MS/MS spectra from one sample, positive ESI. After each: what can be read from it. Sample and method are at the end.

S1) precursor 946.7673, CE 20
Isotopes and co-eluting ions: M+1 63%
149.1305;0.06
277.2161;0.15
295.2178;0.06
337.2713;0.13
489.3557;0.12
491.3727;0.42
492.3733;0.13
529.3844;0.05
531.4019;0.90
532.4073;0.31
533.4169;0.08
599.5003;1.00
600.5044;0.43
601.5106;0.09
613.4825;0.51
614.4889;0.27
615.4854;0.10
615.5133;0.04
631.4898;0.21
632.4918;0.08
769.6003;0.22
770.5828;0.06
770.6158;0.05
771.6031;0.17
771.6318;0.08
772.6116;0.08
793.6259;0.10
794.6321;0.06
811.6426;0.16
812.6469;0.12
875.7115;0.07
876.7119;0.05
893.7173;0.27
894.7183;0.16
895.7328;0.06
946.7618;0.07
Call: Best ion formula, uncertain: C57H104NO9+. Retention time: 319 s.

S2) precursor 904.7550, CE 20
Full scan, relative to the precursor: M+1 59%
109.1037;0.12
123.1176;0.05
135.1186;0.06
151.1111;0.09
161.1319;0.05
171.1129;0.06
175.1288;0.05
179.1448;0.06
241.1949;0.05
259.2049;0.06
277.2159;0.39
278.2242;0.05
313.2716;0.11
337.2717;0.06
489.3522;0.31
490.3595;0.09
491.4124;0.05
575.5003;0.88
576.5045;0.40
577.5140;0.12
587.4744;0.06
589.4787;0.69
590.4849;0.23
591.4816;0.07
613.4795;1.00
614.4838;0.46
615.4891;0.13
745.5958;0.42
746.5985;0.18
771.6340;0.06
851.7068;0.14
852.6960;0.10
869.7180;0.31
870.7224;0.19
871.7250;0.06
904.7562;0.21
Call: Main product ions: 870.7224 C54H96NO7+, 745.5958 C46H81O7+, 575.5003 C37H67O4+, 337.2717 C21H37O3+, 277.2159 C18H29O2+, 259.2049 C18H27O+. Tentative: TG 52:4;O2 (C55H98O8, [M+NH4]+). (triacylglycerol). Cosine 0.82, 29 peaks. Retention time: 370 s.

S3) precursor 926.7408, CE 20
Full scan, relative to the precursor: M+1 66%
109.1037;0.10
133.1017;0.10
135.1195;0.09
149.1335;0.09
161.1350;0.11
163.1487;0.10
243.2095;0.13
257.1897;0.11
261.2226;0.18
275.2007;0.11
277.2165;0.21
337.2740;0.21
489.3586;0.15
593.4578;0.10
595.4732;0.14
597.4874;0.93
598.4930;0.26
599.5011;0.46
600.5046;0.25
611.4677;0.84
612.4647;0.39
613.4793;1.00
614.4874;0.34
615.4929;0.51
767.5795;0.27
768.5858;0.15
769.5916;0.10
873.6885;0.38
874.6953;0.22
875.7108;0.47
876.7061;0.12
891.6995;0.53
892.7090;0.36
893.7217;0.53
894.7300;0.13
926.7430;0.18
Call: Ion formula C57H100NO8+; adduct and structure open. Class: Glycerolipids. Retention time: 338 s.

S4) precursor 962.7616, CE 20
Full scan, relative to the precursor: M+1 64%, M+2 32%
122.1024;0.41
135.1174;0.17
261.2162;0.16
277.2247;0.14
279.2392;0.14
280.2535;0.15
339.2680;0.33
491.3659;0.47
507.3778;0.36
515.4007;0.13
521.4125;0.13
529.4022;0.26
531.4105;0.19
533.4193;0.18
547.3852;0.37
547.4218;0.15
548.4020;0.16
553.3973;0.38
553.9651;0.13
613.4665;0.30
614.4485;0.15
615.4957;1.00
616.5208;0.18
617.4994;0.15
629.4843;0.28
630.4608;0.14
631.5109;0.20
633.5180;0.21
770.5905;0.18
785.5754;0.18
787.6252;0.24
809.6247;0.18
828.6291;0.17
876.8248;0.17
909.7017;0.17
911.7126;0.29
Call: No confident match or formula. Retention time: 269 s.

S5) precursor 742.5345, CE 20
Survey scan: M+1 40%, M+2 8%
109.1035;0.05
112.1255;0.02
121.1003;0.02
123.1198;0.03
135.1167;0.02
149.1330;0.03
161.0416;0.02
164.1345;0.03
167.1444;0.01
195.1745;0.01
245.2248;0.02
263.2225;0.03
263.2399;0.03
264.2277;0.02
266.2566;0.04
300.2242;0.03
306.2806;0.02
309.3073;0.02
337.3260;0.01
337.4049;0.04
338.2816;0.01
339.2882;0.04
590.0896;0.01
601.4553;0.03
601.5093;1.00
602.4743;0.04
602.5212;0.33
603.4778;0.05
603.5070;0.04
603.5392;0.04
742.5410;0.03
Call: Ion formula C41H77NO8P+; adduct and structure open. Class: Glycerophospholipids. Retention time: 264 s.

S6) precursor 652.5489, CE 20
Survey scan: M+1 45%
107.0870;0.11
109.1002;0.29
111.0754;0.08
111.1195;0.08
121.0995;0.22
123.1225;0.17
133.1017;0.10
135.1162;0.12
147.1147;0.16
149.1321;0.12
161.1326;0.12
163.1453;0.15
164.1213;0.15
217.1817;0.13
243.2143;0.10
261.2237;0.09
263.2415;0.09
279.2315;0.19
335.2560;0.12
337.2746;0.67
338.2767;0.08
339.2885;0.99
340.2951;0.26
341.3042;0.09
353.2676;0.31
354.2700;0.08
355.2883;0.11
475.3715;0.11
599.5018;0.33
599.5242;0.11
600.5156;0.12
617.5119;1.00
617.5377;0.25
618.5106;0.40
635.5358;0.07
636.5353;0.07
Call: Peaks explained: 618.5106 C38H68NO5+, 617.5119 C39H69O5+, 339.2885 C21H39O3+, 337.2746 C21H37O3+. Ion formula C39H74NO6+; adduct and structure open. Class: Glycerolipids. Retention time: 263 s.

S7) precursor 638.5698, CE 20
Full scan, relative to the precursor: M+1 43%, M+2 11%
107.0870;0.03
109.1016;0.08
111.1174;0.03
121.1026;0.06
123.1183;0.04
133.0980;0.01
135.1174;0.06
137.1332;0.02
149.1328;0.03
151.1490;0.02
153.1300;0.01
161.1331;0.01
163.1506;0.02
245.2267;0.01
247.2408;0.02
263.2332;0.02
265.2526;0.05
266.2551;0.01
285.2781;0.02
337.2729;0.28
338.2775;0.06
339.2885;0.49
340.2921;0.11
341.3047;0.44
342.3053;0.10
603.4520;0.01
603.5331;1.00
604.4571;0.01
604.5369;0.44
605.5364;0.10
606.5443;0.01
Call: Lipid: DG 36:2 (C39H72O5, [M+NH4]+). Retention time: 345 s.

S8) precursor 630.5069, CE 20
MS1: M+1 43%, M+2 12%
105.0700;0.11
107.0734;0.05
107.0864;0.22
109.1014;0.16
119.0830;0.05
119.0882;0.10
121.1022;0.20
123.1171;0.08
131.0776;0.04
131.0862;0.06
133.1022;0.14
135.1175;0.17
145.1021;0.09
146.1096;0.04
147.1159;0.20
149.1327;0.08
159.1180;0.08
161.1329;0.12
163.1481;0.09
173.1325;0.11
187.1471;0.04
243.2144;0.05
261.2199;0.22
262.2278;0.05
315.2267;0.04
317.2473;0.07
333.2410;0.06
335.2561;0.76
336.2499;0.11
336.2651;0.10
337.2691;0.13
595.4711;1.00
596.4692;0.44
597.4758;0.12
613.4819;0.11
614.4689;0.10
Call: Ion formula C39H68NO5+; adduct and structure open. Class: Glycerolipids. Retention time: 270 s.

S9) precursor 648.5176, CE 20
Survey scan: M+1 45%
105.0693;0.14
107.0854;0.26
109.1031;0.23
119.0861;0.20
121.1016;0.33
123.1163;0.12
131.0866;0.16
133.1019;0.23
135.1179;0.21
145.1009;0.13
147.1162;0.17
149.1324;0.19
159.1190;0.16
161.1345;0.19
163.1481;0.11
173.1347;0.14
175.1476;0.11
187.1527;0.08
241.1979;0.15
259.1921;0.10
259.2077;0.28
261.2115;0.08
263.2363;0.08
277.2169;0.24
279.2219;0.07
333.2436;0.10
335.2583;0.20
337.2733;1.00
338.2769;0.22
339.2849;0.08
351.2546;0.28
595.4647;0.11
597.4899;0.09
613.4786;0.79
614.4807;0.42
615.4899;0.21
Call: Ion formula C39H70NO6+; adduct and structure open. Class: Glycerolipids. Retention time: 235 s.

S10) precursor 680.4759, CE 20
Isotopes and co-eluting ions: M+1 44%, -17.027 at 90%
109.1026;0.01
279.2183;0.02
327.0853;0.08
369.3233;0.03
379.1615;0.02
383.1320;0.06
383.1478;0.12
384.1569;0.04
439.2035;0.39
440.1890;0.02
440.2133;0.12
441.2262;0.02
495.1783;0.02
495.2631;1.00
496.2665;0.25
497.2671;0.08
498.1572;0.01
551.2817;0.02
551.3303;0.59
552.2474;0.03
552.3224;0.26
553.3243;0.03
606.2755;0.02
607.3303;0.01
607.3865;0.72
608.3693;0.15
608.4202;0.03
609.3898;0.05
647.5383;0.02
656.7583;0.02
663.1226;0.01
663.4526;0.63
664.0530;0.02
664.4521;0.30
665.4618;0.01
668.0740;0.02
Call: Fragments: 663.4526 C42H64O4P+, 551.3303 C34H48O4P+, 495.2631 C30H40O4P+. Ion formula C42H67NO4P+; adduct and structure open. Class: Organic phosphoric acids and derivatives. Retention time: 315 s.

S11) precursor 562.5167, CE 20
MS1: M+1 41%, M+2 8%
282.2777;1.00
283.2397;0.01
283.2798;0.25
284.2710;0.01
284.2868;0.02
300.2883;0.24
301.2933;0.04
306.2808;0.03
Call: Ion formula C36H68NO3+; adduct and structure open. Class: Fatty Acyls. Retention time: 294 s.

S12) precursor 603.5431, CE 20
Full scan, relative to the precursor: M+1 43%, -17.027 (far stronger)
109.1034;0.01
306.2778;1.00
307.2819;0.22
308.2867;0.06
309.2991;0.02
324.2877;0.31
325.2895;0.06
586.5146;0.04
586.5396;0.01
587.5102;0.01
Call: Ion formula C38H71N2O3+; adduct and structure open. Another ion of the same compound would help confirm this. Retention time: 284 s.

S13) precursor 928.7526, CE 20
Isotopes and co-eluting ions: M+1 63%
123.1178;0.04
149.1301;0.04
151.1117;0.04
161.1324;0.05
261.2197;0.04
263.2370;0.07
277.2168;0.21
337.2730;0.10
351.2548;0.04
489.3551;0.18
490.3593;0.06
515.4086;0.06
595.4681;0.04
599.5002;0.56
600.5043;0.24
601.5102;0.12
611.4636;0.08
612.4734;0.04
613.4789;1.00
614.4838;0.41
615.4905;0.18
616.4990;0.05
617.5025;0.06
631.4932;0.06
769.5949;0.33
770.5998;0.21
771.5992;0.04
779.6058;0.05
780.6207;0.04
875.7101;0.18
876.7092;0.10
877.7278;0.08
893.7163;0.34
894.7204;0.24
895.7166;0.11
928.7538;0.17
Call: Ion formula C57H102NO8+; adduct and structure open. Retention time: 355 s.

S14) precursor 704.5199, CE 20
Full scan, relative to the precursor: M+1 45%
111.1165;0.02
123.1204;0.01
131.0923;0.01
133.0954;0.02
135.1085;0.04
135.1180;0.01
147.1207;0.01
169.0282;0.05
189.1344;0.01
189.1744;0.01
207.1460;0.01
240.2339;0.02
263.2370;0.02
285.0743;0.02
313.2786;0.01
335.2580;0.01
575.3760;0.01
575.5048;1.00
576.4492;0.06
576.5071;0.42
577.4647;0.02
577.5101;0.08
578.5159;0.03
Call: Ion C38H75NO8P+, likely [M+NH4]+ of C38H71O8P; structure open. Retention time: 249 s.
Candidates for C38H71O8P [M+NH4]+, with the chance of each: CCCCCC=CCC=CCCCCCCCC(=O)OC(COC(=O)CCCCCCCCCCCCCCC)COP(=O)(O)OC (0.30) | CCCCCC=CCC=CCCCCCCCC(=O)OCC(COP(=O)(O)OC)OC(=O)CCCCCCCCCCCCCCC (in silico) (0.05) | CCCCCCC=CCC=CCCCCCCCC(=O)OC(COC(=O)CCCCCCCCCCCCCC)COP(=O)(O)OC (0.03) | not listed (0.62)

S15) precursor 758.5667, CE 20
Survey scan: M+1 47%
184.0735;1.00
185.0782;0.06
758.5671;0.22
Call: Ion C42H81NO8P+, likely [M+H]+ of C42H80NO8P; structure open. Class: Glycerophospholipids. Retention time: 254 s.

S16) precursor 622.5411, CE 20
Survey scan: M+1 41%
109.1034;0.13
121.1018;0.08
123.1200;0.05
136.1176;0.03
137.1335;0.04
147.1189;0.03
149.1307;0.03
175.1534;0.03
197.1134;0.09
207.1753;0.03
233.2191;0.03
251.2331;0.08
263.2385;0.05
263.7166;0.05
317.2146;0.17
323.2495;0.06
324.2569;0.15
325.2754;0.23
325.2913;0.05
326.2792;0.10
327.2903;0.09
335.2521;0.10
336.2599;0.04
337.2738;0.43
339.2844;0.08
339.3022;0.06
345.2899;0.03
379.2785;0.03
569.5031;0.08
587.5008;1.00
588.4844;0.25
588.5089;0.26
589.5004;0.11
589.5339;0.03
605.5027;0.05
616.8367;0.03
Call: [M+NH4]+ of DG 17:1_18:2, C38H68O5 (rule-based lipid annotation). Retention time: 311 s.

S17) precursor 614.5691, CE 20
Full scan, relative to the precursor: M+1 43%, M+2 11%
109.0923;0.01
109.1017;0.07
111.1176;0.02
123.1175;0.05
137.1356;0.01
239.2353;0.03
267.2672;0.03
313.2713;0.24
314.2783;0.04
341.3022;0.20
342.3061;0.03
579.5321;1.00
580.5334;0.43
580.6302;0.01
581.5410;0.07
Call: Ion formula C37H76NO5+; adduct and structure open. Class: Glycerolipids. Retention time: 365 s.

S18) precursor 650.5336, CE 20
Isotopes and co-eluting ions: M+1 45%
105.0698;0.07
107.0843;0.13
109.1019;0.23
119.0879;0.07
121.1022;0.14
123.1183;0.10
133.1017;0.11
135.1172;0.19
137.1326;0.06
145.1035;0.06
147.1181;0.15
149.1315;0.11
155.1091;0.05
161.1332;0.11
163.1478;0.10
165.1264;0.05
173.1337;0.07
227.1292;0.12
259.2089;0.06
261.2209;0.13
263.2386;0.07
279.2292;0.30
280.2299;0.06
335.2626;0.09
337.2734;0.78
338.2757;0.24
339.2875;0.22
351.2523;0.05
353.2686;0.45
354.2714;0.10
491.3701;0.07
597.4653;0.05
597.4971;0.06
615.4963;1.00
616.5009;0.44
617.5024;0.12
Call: Main product ions: 615.4963 C39H67O5+, 353.2686 C21H37O4+, 339.2875 C21H39O3+, 337.2734 C21H37O3+, 261.2209 C18H29O+, 109.1019 C8H13+. Best ion formula, uncertain: C39H72NO6+. Retention time: 250 s.

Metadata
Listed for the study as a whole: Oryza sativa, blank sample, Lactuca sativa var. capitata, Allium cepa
MS platform: Waters Xevo G2 Q-Tof
Sample metadata: tissue: seed; organism: Glycine max
Study: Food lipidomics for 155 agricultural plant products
